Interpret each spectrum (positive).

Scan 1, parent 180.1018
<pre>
180.1017/100.0 "C10H14NO2+ (precursor)"
134.0964/11.5 "C9H12N+ (CH2O2 lost)"
162.0913/11.0 "C10H12NO+ (H2O lost)"
80.0497/7.7 "C5H6N+ (C5H8O2 lost)"
121.0887/2.7
94.0652/1.8 "C6H8N+ (C4H6O2 lost)"
87.0443/1.6 "C4H7O2+ (C6H7N lost)"
101.0599/1.5 "C5H9O2+ (C5H5N lost)"
108.0807/1.5 "C7H10N+ (C3H4O2 lost)"
134.0604/1.1 "C8H8NO+ (C2H6O lost)"
122.0600/1.0 "C7H8NO+ (C3H6O lost)"
120.0807/1.0 "C8H10N+ (C2H4O2 lost)"
152.0706/1.0 "C8H10NO2+ (C2H4 lost)"
55.0547/0.9 "C4H7+ (C6H7NO2 lost)"
165.0783/0.8
100.0242/0.7
149.0471/0.7
162.0547/0.6
110.0599/0.6 "C6H8NO+ (C4H6O lost)"
138.0547/0.6 "C7H8NO2+ (C3H6 lost)"
86.0965/0.5
152.1069/0.5 "C9H14NO+ (CO lost)"
135.1038/0.5
</pre>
Composition C10H14NO2+; not identified further. (p = 0.93). RT 0.4 min.

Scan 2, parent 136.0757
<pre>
136.0752/100.0 "C8H10NO+ (precursor)"
91.0543/78.8 "C7H7+ (CH3NO lost)"
119.0491/41.2 "C8H7O+ (NH3 lost)"
119.0359/9.1
108.0446/5.7 "C6H6NO+ (C2H4 lost)"
118.0653/4.5 "C8H8N+ (H2O lost)"
108.0806/4.0 "C7H10N+ (CO lost)"
94.0400/3.6
80.0496/3.0
</pre>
Composition C8H10NO+; not identified further. (p = 1.00). RT 0.5 min.

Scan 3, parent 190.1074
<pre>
190.1078/100.0 "C8H16NO4+ (precursor)"
60.0812/72.8 "C3H10N+ (C5H6O4 lost)"
85.0285/42.2 "C4H5O2+ (C4H11NO2 lost)"
131.0339/19.7 "C5H7O4+ (C3H9N lost)"
131.0536/9.1
58.0656/6.8 "C3H8N+ (C5H8O4 lost)"
130.0497/6.3 "C5H8NO3+ (C3H8O lost)"
130.0864/5.9 "C6H12NO2+ (C2H4O2 lost)"
86.0965/5.4 "C5H12N+ (C3H4O4 lost)"
87.0995/5.3
162.0548/4.6
59.0734/4.2
103.0388/3.7 "C4H7O3+ (C4H9NO lost)"
145.0763/3.6
172.0398/3.2
72.0811/3.0 "C4H10N+ (C4H6O4 lost)"
144.1022/2.7
145.0402/2.6
70.0656/2.6
112.0757/2.6
73.0845/2.5
61.0847/2.3
</pre>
Composition C8H16NO4+; not identified further. (p = 1.00). RT 0.5 min.

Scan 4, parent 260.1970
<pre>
86.0965/100.0 "C5H12N+ (C7H14N2O3 lost)"
84.0809/99.6 "C5H10N+ (C7H16N2O3 lost)"
147.1128/44.6
129.1022/38.9 "C6H13N2O+ (C6H13NO2 lost)"
260.1966/29.4 "C12H26N3O3+ (precursor)"
130.0863/25.6 "C6H12NO2+ (C6H14N2O lost)"
147.0765/23.2 "C5H11N2O3+ (C7H15N lost)"
243.1703/10.4 "C12H23N2O3+ (NH3 lost)"
130.0499/9.9 "C5H8NO3+ (C7H18N2 lost)"
143.1179/8.1 "C7H15N2O+ (C5H11NO2 lost)"
171.1127/6.2 "C8H15N2O2+ (C4H11NO lost)"
72.0812/6.1 "C4H10N+ (C8H16N2O3 lost)"
101.1076/5.4 "C5H13N2+ (C7H13NO3 lost)"
69.0703/4.5 "C5H9+ (C7H17N3O3 lost)"
157.1337/3.9
84.0444/3.4
242.1857/3.4
143.0815/3.4
200.1282/3.3
</pre>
Likely formula C12H25N3O3 ([M+H]+, ion C12H26N3O3+). Likely class: Carboxylic acids and derivatives. (p = 0.97). RT 0.5 min.
Chance of each structure for C12H25N3O3 [M+H]+: leucyllysine, CC(C)CC(N)C(=O)NC(CCCCN)C(=O)O, p=0.13; isoleucyl-lysine, CCC(C)C(N)C(=O)NC(CCCCN)C(=O)O, p=0.04; something else, p=0.83

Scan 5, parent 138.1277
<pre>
138.1277/100.0 "C9H16N+ (precursor)"
121.1012/30.8
121.0284/4.8
93.0699/4.8 "C7H9+ (C2H7N lost)"
96.0444/2.4
96.0808/2.4 "C6H10N+ (C3H6 lost)"
82.0652/2.2 "C5H8N+ (C4H8 lost)"
120.0446/1.9
110.0601/1.7
95.0604/1.3
95.0492/1.3
105.0699/1.3
79.0544/1.3 "C6H7+ (C3H9N lost)"
81.0701/1.1
121.0394/1.0
110.0963/0.9
</pre>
Composition C9H16N+; not identified further. (p = 0.99). RT 0.5 min.

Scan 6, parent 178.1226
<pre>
178.1225/100.0 "C11H16NO+ (precursor)"
160.1121/12.5 "C11H14N+ (H2O lost)"
132.0807/3.9 "C9H10N+ (C2H6O lost)"
160.0758/3.5
150.0913/3.5 "C9H12NO+ (C2H4 lost)"
119.0493/2.8 "C8H7O+ (C3H9N lost)"
150.0553/2.4
172.9429/2.2
163.0992/2.0 "C10H13NO+•"
56.9652/1.7
159.9578/1.4
136.0760/1.4 "C8H10NO+ (C3H6 lost)"
120.0805/1.3 "C8H10N+ (C3H6O lost)"
58.0656/1.1 "C3H8N+ (C8H8O lost)"
97.0521/1.1
91.0542/1.1 "C7H7+ (C4H9NO lost)"
161.0341/0.9
134.0704/0.8
122.0600/0.8 "C7H8NO+ (C4H8 lost)"
117.0573/0.8
134.0598/0.7 "C8H8NO+ (C3H8 lost)"
134.0965/0.7 "C9H12N+ (C2H4O lost)"
160.0512/0.6
161.0591/0.6
94.0650/0.6 "C6H8N+ (C5H8O lost)"
122.0962/0.6 "C8H12N+ (C3H4O lost)"
118.0647/0.5 "C8H8N+ (C3H8O lost)"
162.0918/0.5 "C10H12NO+ (CH4 lost)"
</pre>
Likely formula C11H15NO ([M+H]+, ion C11H16NO+). (p = 0.70). RT 0.5 min.

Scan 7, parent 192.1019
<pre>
192.1017/100.0 "C11H14NO2+ (precursor)"
146.0964/15.8 "C10H12N+ (CH2O2 lost)"
174.0913/14.4 "C11H12NO+ (H2O lost)"
146.0602/2.8 "C9H8NO+ (C2H6O lost)"
164.0704/2.3 "C9H10NO2+ (C2H4 lost)"
132.0807/2.3 "C9H10N+ (C2H4O2 lost)"
131.0726/1.5
161.0834/1.2
108.0807/1.2 "C7H10N+ (C4H4O2 lost)"
174.0550/1.2
164.1069/1.1 "C10H14NO+ (CO lost)"
148.0757/0.9 "C9H10NO+ (C2H4O lost)"
120.0443/0.7 "C7H6NO+ (C4H8O lost)"
136.0757/0.7 "C8H10NO+ (C3H4O lost)"
86.0966/0.7
156.0768/0.7
177.0786/0.7
110.0711/0.7
165.0372/0.7
134.0965/0.6 "C9H12N+ (C2H2O2 lost)"
148.0395/0.6
147.1041/0.6
147.0548/0.5
120.0807/0.5
150.0908/0.5
</pre>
Composition C11H14NO2+; not identified further. (p = 1.00). RT 0.5 min.

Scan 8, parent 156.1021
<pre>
110.0964/100.0 "C7H12N+ (CH2O2 lost)"
74.0239/37.3 "C2H4NO2+ (C6H10 lost)"
156.1020/28.2 "C8H14NO2+ (precursor)"
83.0857/15.2 "C6H11+ (C2H3NO2 lost)"
108.0808/11.4 "C7H10N+ (CH4O2 lost)"
110.0715/11.2
138.0660/5.8
110.0601/4.9 "C6H8NO+ (C2H6O lost)"
93.0699/4.1 "C7H9+ (CH5NO2 lost)"
</pre>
Likely formula C8H13NO2 ([M+H]+, ion C8H14NO2+). Likely class: Carboxylic acids and derivatives. (p = 0.94). RT 0.5 min.
Chance of each structure for C8H13NO2 [M+H]+: CCC=C1CNC(C(=O)O)C1 (in silico), p=0.10; 4-propan-2-ylidenepyrrolidine-2-carboxylic acid, CC(C)=C1CNC(C(=O)O)C1, p=0.08; CC=C1CCNC(C(=O)O)C1 (in silico), p=0.05; 4,5-dimethyl-1,2,3,6-tetrahydropyridine-2-carboxylic acid, CC1=C(C)CC(C(=O)O)NC1, p=0.04; 6,6-dimethyl-3-azabicyclo[3.1.0]hexane-2-carboxylic acid, CC1(C)C2CNC(C(=O)O)C21, p=0.03; something else, p=0.70

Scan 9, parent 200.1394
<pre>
200.1402/100.0 "C9H18N3O2+ (precursor)"
130.0863/24.7 "C6H12NO2+ (C3H6N2 lost)"
70.0655/20.8 "C4H8N+ (C5H10N2O2 lost)"
86.0966/18.5 "C5H12N+ (C4H6N2O2 lost)"
142.0864/12.4 "C7H12NO2+ (C2H6N2 lost)"
154.0862/10.3 "C8H12NO2+ (CH6N2 lost)"
182.0810/7.3
141.1025/6.7 "C7H13N2O+ (C2H5NO lost)"
182.1165/6.1
113.0709/5.9 "C5H9N2O+ (C4H9NO lost)"
155.1180/5.2 "C8H15N2O+ (CH3NO lost)"
96.0807/5.2 "C6H10N+ (C3H8N2O2 lost)"
140.0710/5.2 "C7H10NO2+ (C2H8N2 lost)"
71.0607/4.9 "C3H7N2+ (C6H11NO2 lost)"
84.0807/4.5 "C5H10N+ (C4H8N2O2 lost)"
129.1021/4.2 "C6H13N2O+ (C3H5NO lost)"
155.0820/3.8 "C7H11N2O2+ (C2H7N lost)"
72.0813/3.8 "C4H10N+ (C5H8N2O2 lost)"
110.0966/3.7 "C7H12N+ (C2H6N2O2 lost)"
138.0919/3.6 "C8H12NO+ (CH6N2O lost)"
84.0446/3.1 "C4H6NO+ (C5H12N2O lost)"
136.0763/2.8 "C8H10NO+ (CH8N2O lost)"
73.0847/2.8
95.0607/2.7 "C5H7N2+ (C4H11NO2 lost)"
99.0441/2.7 "C5H7O2+ (C4H11N3 lost)"
172.0400/2.5
154.1230/2.4
112.0871/2.3 "C5H10N3+ (C4H8O2 lost)"
154.0500/2.2
128.0453/2.2 "C4H6N3O2+ (C5H12 lost)"
183.1129/2.2 "C9H15N2O2+ (NH3 lost)"
69.0703/2.1 "C5H9+ (C4H9N3O2 lost)"
121.0652/2.1 "C8H9O+ (CH9N3O lost)"
112.0759/2.1 "C6H10NO+ (C3H8N2O lost)"
126.0917/2.1 "C7H12NO+ (C2H6N2O lost)"
86.0606/2.0 "C4H8NO+ (C5H10N2O lost)"
</pre>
Best ion formula, uncertain: C9H18N3O2+. (p = 0.80). RT 0.5 min.

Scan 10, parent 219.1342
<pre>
60.0449/100.0 "C2H6NO+ (C7H13NO3 lost)"
132.1019/75.9 "C6H14NO2+ (C3H5NO2 lost)"
86.0965/66.2 "C5H12N+ (C4H7NO4 lost)"
173.1285/43.9
219.1349/11.1 "C9H19N2O4+ (precursor)"
201.1228/6.7 "C9H17N2O3+ (H2O lost)"
120.0808/6.2
87.0554/5.1 "C3H7N2O+ (C6H12O3 lost)"
128.1071/3.9 "C7H14NO+ (C2H5NO3 lost)"
72.0811/3.2 "C4H10N+ (C5H9NO4 lost)"
201.0660/3.2
</pre>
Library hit: Serylleucine; C9H18N2O4; [M+H]+; CC(C)CC(NC(=O)C(N)CO)C(=O)O. No standard was run, so an isomer is possible. RT 0.6 min.

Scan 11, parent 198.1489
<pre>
130.0863/100.0 "C6H12NO2+ (C5H8 lost)"
69.0702/78.4 "C5H9+ (C6H11NO2 lost)"
198.1490/61.6 "C11H20NO2+ (precursor)"
84.0809/22.4 "C5H10N+ (C6H10O2 lost)"
95.0603/20.0
128.0707/15.0 "C6H10NO2+ (C5H10 lost)"
154.1340/8.6
152.1267/6.3
60.0812/6.2 "C3H10N+ (C8H10O2 lost)"
152.0704/5.3
180.0654/4.5
170.0812/4.4
138.1275/4.1 "C9H16N+ (C2H4O2 lost)"
180.1012/4.1
180.1382/4.0
</pre>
Composition C11H20NO2+; not identified further. (p = 1.00). RT 0.6 min.

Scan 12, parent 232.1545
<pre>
85.0285/100.0 "C4H5O2+ (C7H17NO2 lost)"
86.0965/28.7 "C5H12N+ (C6H10O4 lost)"
232.1548/27.8 "C11H22NO4+ (precursor)"
87.0998/18.8
173.0809/16.6 "C8H13O4+ (C3H9N lost)"
60.0812/9.4 "C3H10N+ (C8H12O4 lost)"
214.1230/7.0
110.0711/3.3
</pre>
acylcarnitine; CAR 4:0; C11H21NO4; [M+H]+. RT 0.6 min.

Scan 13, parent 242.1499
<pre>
83.0606/100.0 "C4H7N2+ (C7H13NO3 lost)"
242.1513/71.3 "C11H20N3O3+ (precursor)"
196.1448/27.8 "C10H18N3O+ (CH2O2 lost)"
86.0965/20.0 "C5H12N+ (C6H8N2O3 lost)"
129.1024/8.0 "C6H13N2O+ (C5H7NO2 lost)"
129.0665/6.2 "C5H9N2O2+ (C6H11NO lost)"
98.0966/4.9 "C6H12N+ (C5H8N2O3 lost)"
143.1178/3.8
182.1179/3.7
178.0872/3.5
84.0811/3.4
70.0655/3.4
224.1658/3.2
224.0927/3.1
199.0520/3.1
</pre>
Composition C11H20N3O3+; not identified further. Likely class: Carboxylic acids and derivatives. (p = 0.99). RT 0.6 min.

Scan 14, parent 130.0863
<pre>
84.0809/100.0 "C5H10N+ (CH2O2 lost)"
130.0863/47.9 "C6H12NO2+ (precursor)"
84.0446/12.7 "C4H6NO+ (C2H6O lost)"
70.0655/6.4 "C4H8N+ (C2H4O2 lost)"
97.0077/6.4
</pre>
Likely formula C6H11NO2 ([M+H]+, ion C6H12NO2+). Likely class: Carboxylic acids and derivatives. (p = 0.98). RT 0.6 min.
Chance of each structure for C6H11NO2 [M+H]+: Pipecolic acid, O=C(O)C1CCCCN1, p=0.31; something else, p=0.69

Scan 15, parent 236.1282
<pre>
236.1284/100.0 "C13H18NO3+ (precursor)"
218.1174/12.1 "C13H16NO2+ (H2O lost)"
190.1227/7.0 "C12H16NO+ (CH2O2 lost)"
208.0975/6.6 "C11H14NO3+ (C2H4 lost)"
192.1022/3.8 "C11H14NO2+ (C2H4O lost)"
190.0861/3.5 "C11H12NO2+ (C2H6O lost)"
218.0822/3.2
70.0654/2.9 "C4H8N+ (C9H10O3 lost)"
148.0754/2.0 "C9H10NO+ (C4H8O2 lost)"
72.0811/1.9 "C4H10N+ (C9H8O3 lost)"
172.1114/1.9 "C12H14N+ (CH2O2 + H2O lost)"
218.1535/1.8
200.1067/1.8 "C13H14NO+ (2 H2O lost)"
120.0808/1.7 "C8H10N+ (C5H8O3 lost)"
174.1277/1.7 "C12H16N+ (CH2O3 lost)"
82.0651/1.7 "C5H8N+ (C8H10O3 lost)"
122.0604/1.6 "C7H8NO+ (C6H10O2 lost)"
134.0602/1.5 "C8H8NO+ (C5H10O2 lost)"
176.1069/1.5 "C11H14NO+ (C2H4O2 lost)"
136.0764/1.5 "C8H10NO+ (C5H8O2 lost)"
144.0817/1.4 "C10H10N+ (C3H8O3 lost)"
162.0915/1.3 "C10H12NO+ (C3H6O2 lost)"
208.0608/1.1
86.0602/1.1 "C4H8NO+ (C9H10O2 lost)"
71.0320/1.0
160.1125/1.0 "C11H14N+ (C2H4O3 lost)"
180.1692/0.9
76.8909/0.9
61.0787/0.8
</pre>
Likely formula C13H17NO3 ([M+H]+, ion C13H18NO3+). (p = 0.82). RT 0.6 min.
Chance of each structure for C13H17NO3 [M+H]+: Virosine B, O=C1C=C2CC3C(O)CC2(O1)C1CCCCN31, p=0.09; O=C1C=C2CC(O)C3CC2(O1)C1CCCCN31, p=0.05; O=C1C=C2C(O)CC3CC2(O1)C1CCCCN31, p=0.05; something else, p=0.81

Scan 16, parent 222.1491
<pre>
222.1485/100.0 "C13H20NO2+ (precursor)"
204.1383/29.6 "C13H18NO+ (H2O lost)"
176.1068/11.3 "C11H14NO+ (C2H6O lost)"
204.1002/7.6
178.1220/3.5 "C11H16NO+ (C2H4O lost)"
162.0910/3.4 "C10H12NO+ (C3H8O lost)"
194.1176/3.1 "C11H16NO2+ (C2H4 lost)"
164.1064/2.3 "C10H14NO+ (C3H6O lost)"
120.0806/2.2 "C8H10N+ (C5H10O2 lost)"
134.0963/2.2 "C9H12N+ (C4H8O2 lost)"
158.0961/2.2 "C11H12N+ (C2H8O2 lost)"
176.0703/2.0
194.0809/1.9
205.1227/1.9 "C13H17O2+ (NH3 lost)"
119.0489/1.8 "C8H7O+ (C5H13NO lost)"
162.0537/1.8
194.0444/1.8
58.0656/1.7 "C3H8N+ (C10H12O2 lost)"
122.0601/1.6 "C7H8NO+ (C6H12O lost)"
86.0965/1.6 "C5H12N+ (C8H8O2 lost)"
178.0490/1.6
178.0859/1.5 "C10H12NO2+ (C3H8 lost)"
186.1277/1.5 "C13H16N+ (2 H2O lost)"
124.0756/1.5 "C7H10NO+ (C6H10O lost)"
148.0755/1.5 "C9H10NO+ (C4H10O lost)"
189.1147/1.5
152.0710/1.4 "C8H10NO2+ (C5H10 lost)"
204.0647/1.3
70.0654/1.2 "C4H8N+ (C9H12O2 lost)"
163.0750/1.1
205.0970/1.1
176.1438/1.0
166.0886/1.0
</pre>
Composition C13H20NO2+; not identified further. (p = 0.98). RT 0.7 min.

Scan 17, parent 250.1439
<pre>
250.1440/100.0 "C14H20NO3+ (precursor)"
232.1335/15.7 "C14H18NO2+ (H2O lost)"
190.1222/5.3 "C12H16NO+ (C2H4O2 lost)"
120.0811/4.8 "C8H10N+ (C6H10O3 lost)"
214.1231/3.2 "C14H16NO+ (2 H2O lost)"
204.1387/3.0 "C13H18NO+ (CH2O2 lost)"
232.0973/1.9
70.0655/1.8 "C4H8N+ (C10H12O3 lost)"
105.0336/1.7 "C7H5O+ (C7H15NO2 lost)"
205.1335/1.7
84.0812/1.7 "C5H10N+ (C9H10O3 lost)"
172.1126/1.6 "C12H14N+ (C2H6O3 lost)"
186.1273/1.6 "C13H16N+ (CH2O2 + H2O lost)"
204.1025/1.6 "C12H14NO2+ (C2H6O lost)"
176.1067/1.5 "C11H14NO+ (C3H6O2 lost)"
85.0652/1.5 "C5H9O+ (C9H11NO2 lost)"
192.1010/1.5 "C11H14NO2+ (C3H6O lost)"
146.0956/1.4 "C10H12N+ (C4H8O3 lost)"
136.0617/1.4
104.0531/1.3
232.0733/1.2
222.0423/1.2
72.0812/1.2 "C4H10N+ (C10H10O3 lost)"
136.0763/1.2 "C8H10NO+ (C6H10O2 lost)"
239.8308/1.1
225.2716/1.1
51.8987/1.0
</pre>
Composition C14H20NO3+; not identified further. (p = 1.00). RT 0.7 min.

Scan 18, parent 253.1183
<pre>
166.0863/100.0 "C9H12NO2+ (C3H5NO2 lost)"
120.0808/88.7 "C8H10N+ (C4H7NO4 lost)"
60.0449/69.4 "C2H6NO+ (C10H11NO3 lost)"
207.1128/25.8 "C11H15N2O2+ (CH2O2 lost)"
253.1200/19.4 "C12H17N2O4+ (precursor)"
235.1082/6.9 "C12H15N2O3+ (H2O lost)"
162.0913/4.5 "C10H12NO+ (C2H5NO3 lost)"
87.0554/3.6 "C3H7N2O+ (C9H10O3 lost)"
</pre>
[M+H]+ of C12H16N2O4. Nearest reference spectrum Ser-phe, NC(CO)C(=O)NC(Cc1ccccc1)C(=O)O; the fit is partial, so an isomer is as likely. (Organic acids and derivatives / Carboxylic acids and derivatives). RT 0.7 min.

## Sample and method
Source given for the study: environmental samples
Acquired on: Q Exactive
This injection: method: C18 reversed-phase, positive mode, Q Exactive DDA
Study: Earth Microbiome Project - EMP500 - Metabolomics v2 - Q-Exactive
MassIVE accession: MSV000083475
